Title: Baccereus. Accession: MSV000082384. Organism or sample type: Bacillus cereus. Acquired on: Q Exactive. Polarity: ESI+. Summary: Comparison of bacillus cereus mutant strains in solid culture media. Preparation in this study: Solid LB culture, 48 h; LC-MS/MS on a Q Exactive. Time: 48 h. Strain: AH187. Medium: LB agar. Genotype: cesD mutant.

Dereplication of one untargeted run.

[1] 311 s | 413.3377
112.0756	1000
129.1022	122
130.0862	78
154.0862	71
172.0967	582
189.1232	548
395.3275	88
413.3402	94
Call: Ion C23H45N2O4+, likely [M+H]+ of C23H44N2O4; structure open. Estimated probability 0.95.
Annotated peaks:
- 112.0756 = C6H10NO+
- 129.1022 = C6H13N2O+
- 130.0862 = C6H12NO2+
- 154.0862 = C8H12NO2+
- 172.0967 = C8H14NO3+
- 189.1232 = C8H17N2O3+
- 395.3275 = C23H43N2O3+ (H2O lost)
- 413.3402 = C23H45N2O4+ (precursor)
Chance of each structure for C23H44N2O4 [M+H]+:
- CCCCCCCCCCCCCCC(=O)NCCCCC(NC(C)=O)C(=O)O (in silico) (13%)
- not listed (87%)

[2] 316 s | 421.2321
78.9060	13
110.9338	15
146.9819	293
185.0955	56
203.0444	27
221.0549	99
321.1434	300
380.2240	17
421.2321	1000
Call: Ion C18H39NaO7P+, likely [M+Na]+ of C18H39O7P; structure open. Class: Organic phosphoric acids and derivatives. Estimated probability 0.99.
Annotated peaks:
- 146.9819 = C2H5NaO4P+
- 185.0955 = C13H13O+
- 203.0444 = C6H13NaO4P+
- 221.0549 = C6H15NaO5P+
- 321.1434 = C12H27NaO6P+
- 421.2321 = C18H39NaO7P+ (precursor)
Chance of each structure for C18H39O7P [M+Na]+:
- Tri(butoxyethyl)phosphate, CCCCOCCOP(=O)(OCCOCCCC)OCCOCCCC (17%)
- not listed (83%)

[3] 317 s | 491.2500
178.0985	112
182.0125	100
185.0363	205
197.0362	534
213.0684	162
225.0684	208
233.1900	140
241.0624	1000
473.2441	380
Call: Unassigned.

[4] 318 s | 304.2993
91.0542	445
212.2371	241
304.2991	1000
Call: [M]+ of C21H38N: Benzododecinium, CCCCCCCCCCCC[N+](C)(C)Cc1ccccc1, or an isomer much like it. Class: Benzene and substituted derivatives. Estimated probability 0.96.
Annotated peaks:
- 91.0542 = C7H7+
- 212.2371 = C14H30N+ (C7H8 lost)
- 304.2991 = C21H38N+ (precursor)
Chance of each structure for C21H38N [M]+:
- Benzododecinium, CCCCCCCCCCCC[N+](C)(C)Cc1ccccc1 (49%)
- not listed (51%)

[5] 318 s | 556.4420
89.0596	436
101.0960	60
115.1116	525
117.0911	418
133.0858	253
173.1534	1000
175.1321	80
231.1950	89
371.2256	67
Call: Ion C28H62NO9+, likely [M+NH4]+ of C28H58O9; structure open. Class: Organooxygen compounds. Estimated probability 0.98.
Annotated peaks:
- 89.0596 = C4H9O2+
- 101.0960 = C6H13O+
- 115.1116 = C7H15O+
- 117.0911 = C6H13O2+
- 133.0858 = C6H13O3+
- 173.1534 = C10H21O2+
- 175.1321 = C9H19O3+
- 231.1950 = C13H27O3+
- 371.2256 = C16H35O9+
Chance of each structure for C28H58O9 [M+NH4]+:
- CCCCOCC(C)OCC(C)OCC(C)OCC(C)OCC(C)OCC(C)OCC(C)OCC(C)O (26%)
- CCCCOC(C)COC(C)COC(C)COC(C)COC(C)COC(C)COC(C)COC(C)CO (6%)
- not listed (68%)

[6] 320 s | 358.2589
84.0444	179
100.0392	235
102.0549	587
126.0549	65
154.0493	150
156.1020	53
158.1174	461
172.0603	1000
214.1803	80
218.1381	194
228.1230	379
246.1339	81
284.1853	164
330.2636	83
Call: Ion C19H36NO5+, likely [M+H]+ of C19H35NO5; structure open. Estimated probability 0.91.
Annotated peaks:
- 84.0444 = C4H6NO+
- 100.0392 = C4H6NO2+
- 102.0549 = C4H8NO2+
- 126.0549 = C6H8NO2+
- 154.0493 = C7H8NO3+
- 156.1020 = C8H14NO2+
- 158.1174 = C8H16NO2+
- 172.0603 = C7H10NO4+
- 214.1803 = C12H24NO2+
- 218.1381 = C10H20NO4+
- 228.1230 = C11H18NO4+
- 246.1339 = C11H20NO5+
- 284.1853 = C15H26NO4+ (C4H10O lost)
- 330.2636 = C18H36NO4+ (CO lost)

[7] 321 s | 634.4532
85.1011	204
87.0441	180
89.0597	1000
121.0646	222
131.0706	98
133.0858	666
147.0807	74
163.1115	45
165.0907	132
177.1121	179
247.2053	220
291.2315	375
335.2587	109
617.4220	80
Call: [M+NH4]+, C33H60O10, CCCCCCCCCc1ccc(OCCOCCOCCOCCOCCOCCOCCOCCOCCO)cc1, Nonoxynol-9 [level 2].
Annotated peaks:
- 85.1011 = C6H13+
- 87.0441 = C4H7O2+
- 89.0597 = C4H9O2+
- 121.0646 = C8H9O+
- 131.0706 = C6H11O3+
- 133.0858 = C6H13O3+
- 147.0807 = C10H11O+
- 163.1115 = C11H15O+
- 165.0907 = C10H13O2+
- 177.1121 = C8H17O4+
- 247.2053 = C17H27O+
- 291.2315 = C19H31O2+
- 335.2587 = C21H35O3+
- 617.4220 = C33H61O10+ (NH3 lost)

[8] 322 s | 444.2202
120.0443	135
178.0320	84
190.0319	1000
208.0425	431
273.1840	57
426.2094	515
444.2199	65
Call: Ion C25H34NO4S+, likely [M+H]+ of C25H33NO4S; structure open. Estimated probability 0.97.
Annotated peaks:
- 120.0443 = C7H6NO+
- 178.0320 = C9H8NOS+
- 190.0319 = C10H8NOS+
- 208.0425 = C10H10NO2S+
- 273.1840 = C18H25O2+
- 426.2094 = C25H32NO3S+ (H2O lost)
- 444.2199 = C25H34NO4S+ (precursor)

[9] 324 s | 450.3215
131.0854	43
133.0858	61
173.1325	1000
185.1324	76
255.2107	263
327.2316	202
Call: Composition C26H44NO5+; not identified further. Estimated probability 1.00.
Annotated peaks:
- 131.0854 = C10H11+
- 173.1325 = C13H17+
- 185.1324 = C14H17+
- 255.2107 = C19H27+

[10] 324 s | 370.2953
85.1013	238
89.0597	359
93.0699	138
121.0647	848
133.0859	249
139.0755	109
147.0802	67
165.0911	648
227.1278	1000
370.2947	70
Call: Ion C21H40NO4+, likely [M+NH4]+ of C21H36O4; structure open. Class: Phenol ethers. Estimated probability 0.99.
Annotated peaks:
- 85.1013 = C6H13+
- 93.0699 = C7H9+
- 121.0647 = C8H9O+
- 139.0755 = C8H11O2+
- 147.0802 = C10H11O+
- 165.0911 = C10H13O2+
- 227.1278 = C12H19O4+
- 370.2947 = C21H40NO4+ (precursor)
Chance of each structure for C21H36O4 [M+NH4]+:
- CCCCCCC(C)(C)c1ccc(OCCOCCOCCO)cc1 (29%)
- not listed (71%)

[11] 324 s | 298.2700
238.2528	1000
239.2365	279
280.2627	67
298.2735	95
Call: No confident match or formula.

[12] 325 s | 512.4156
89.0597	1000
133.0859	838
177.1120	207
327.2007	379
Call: Ion C26H58NO8+, likely [M+NH4]+ of C26H54O8; structure open. Class: Organooxygen compounds. Estimated probability 0.96.
Annotated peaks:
- 89.0597 = C4H9O2+
- 133.0859 = C6H13O3+
- 177.1120 = C8H17O4+
- 327.2007 = C14H31O8+
Chance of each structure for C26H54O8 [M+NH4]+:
- Dodecylheptaglycol, CCCCCCCCCCCCOCCOCCOCCOCCOCCOCCOCCO (30%)
- CCCCCCCCCCC(C)OCCOCCOCCOCCOCCOCCOCCO (in silico) (5%)
- not listed (65%)

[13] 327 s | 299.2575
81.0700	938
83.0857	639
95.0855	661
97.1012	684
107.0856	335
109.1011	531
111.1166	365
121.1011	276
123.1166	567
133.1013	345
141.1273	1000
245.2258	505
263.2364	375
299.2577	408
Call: Composition C18H35O3+; not identified further. Estimated probability 1.00.
Annotated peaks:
- 81.0700 = C6H9+
- 83.0857 = C6H11+
- 95.0855 = C7H11+
- 97.1012 = C7H13+
- 107.0856 = C8H11+
- 109.1011 = C8H13+
- 111.1166 = C8H15+
- 121.1011 = C9H13+
- 123.1166 = C9H15+
- 133.1013 = C10H13+
- 141.1273 = C9H17O+
- 245.2258 = C18H29+ (3 H2O lost)
- 263.2364 = C18H31O+ (2 H2O lost)
- 299.2577 = C18H35O3+ (precursor)

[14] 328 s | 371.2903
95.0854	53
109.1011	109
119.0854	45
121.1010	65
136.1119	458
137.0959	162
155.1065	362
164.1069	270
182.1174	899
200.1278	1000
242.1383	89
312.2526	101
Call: Composition C20H39N2O4+; not identified further. Estimated probability 1.00.
Annotated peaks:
- 95.0854 = C7H11+
- 109.1011 = C8H13+
- 119.0854 = C9H11+
- 121.1010 = C9H13+
- 136.1119 = C9H14N+
- 137.0959 = C9H13O+
- 155.1065 = C9H15O2+
- 164.1069 = C10H14NO+
- 182.1174 = C10H16NO2+
- 200.1278 = C10H18NO3+
- 242.1383 = C12H20NO4+
- 312.2526 = C18H34NO3+ (C2H5NO lost)

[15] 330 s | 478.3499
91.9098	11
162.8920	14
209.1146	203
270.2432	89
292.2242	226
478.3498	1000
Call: Not annotated.

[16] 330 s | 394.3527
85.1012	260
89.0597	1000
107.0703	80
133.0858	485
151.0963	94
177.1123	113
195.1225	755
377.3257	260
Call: Ion C21H48NO5+, likely [M+NH4]+ of C21H44O5; structure open. Estimated probability 0.96.
Annotated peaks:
- 85.1012 = C6H13+
- 107.0703 = C4H11O3+
- 151.0963 = C6H15O4+
- 195.1225 = C8H19O5+
- 377.3257 = C21H45O5+ (NH3 lost)
Chance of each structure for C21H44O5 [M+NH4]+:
- 2-[2-[2-(2-tridecoxyethoxy)ethoxy]ethoxy]ethanol, CCCCCCCCCCCCCOCCOCCOCCOCCO (13%)
- 2-[2-[2-(2-tridecan-7-yloxyethoxy)ethoxy]ethoxy]ethanol, CCCCCCC(CCCCCC)OCCOCCOCCOCCO (6%)
- CCCCCCCCCCCC(C)OCCOCCOCCOCCO (in silico) (4%)
- not listed (77%)

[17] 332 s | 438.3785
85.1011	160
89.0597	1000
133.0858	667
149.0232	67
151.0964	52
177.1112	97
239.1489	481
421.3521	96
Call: Ion C23H52NO6+, likely [M+NH4]+ of C23H48O6; structure open. Class: Organooxygen compounds. Estimated probability 0.97.
Annotated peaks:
- 85.1011 = C6H13+
- 151.0964 = C6H15O4+
- 239.1489 = C10H23O6+
- 421.3521 = C23H49O6+ (NH3 lost)
Chance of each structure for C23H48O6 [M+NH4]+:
- 2-[2-[2-[2-(2-tridecoxyethoxy)ethoxy]ethoxy]ethoxy]ethanol, CCCCCCCCCCCCCOCCOCCOCCOCCOCCO (30%)
- not listed (70%)

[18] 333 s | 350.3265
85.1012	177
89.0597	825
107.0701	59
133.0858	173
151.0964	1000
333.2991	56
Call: Ion C19H44NO4+, likely [M+NH4]+ of C19H40O4; structure open. Class: Organooxygen compounds. Estimated probability 0.94.
Annotated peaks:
- 85.1012 = C6H13+
- 107.0701 = C4H11O3+
- 151.0964 = C6H15O4+
- 333.2991 = C19H41O4+ (NH3 lost)
Chance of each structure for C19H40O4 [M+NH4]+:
- 2-[2-(2-tridecoxyethoxy)ethoxy]ethanol, CCCCCCCCCCCCCOCCOCCOCCO (50%)
- 2-[2-(2-tridecan-2-yloxyethoxy)ethoxy]ethanol, CCCCCCCCCCCC(C)OCCOCCOCCO (9%)
- not listed (41%)

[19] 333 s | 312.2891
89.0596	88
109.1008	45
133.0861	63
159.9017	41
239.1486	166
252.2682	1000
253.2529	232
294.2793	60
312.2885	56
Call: Composition C19H38NO2+; not identified further. Estimated probability 1.00.
Annotated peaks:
- 109.1008 = C8H13+
- 252.2682 = C17H34N+ (C2H4O2 lost)
- 253.2529 = C17H33O+ (C2H5NO lost)
- 294.2793 = C19H36NO+ (H2O lost)
- 312.2885 = C19H38NO2+ (precursor)

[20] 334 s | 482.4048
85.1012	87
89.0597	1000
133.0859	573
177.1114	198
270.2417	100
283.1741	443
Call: Ion C25H56NO7+, likely [M+NH4]+ of C25H52O7; structure open. Estimated probability 0.92.
Annotated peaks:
- 85.1012 = C6H13+
- 283.1741 = C12H27O7+
Chance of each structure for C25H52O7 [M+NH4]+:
- CCCCCCCCCCCCCOCCOCCOCCOCCOCCOCCO (28%)
- CCCCCCCCCCCC(C)OCCOCCOCCOCCOCCOCCO (in silico) (6%)
- not listed (66%)
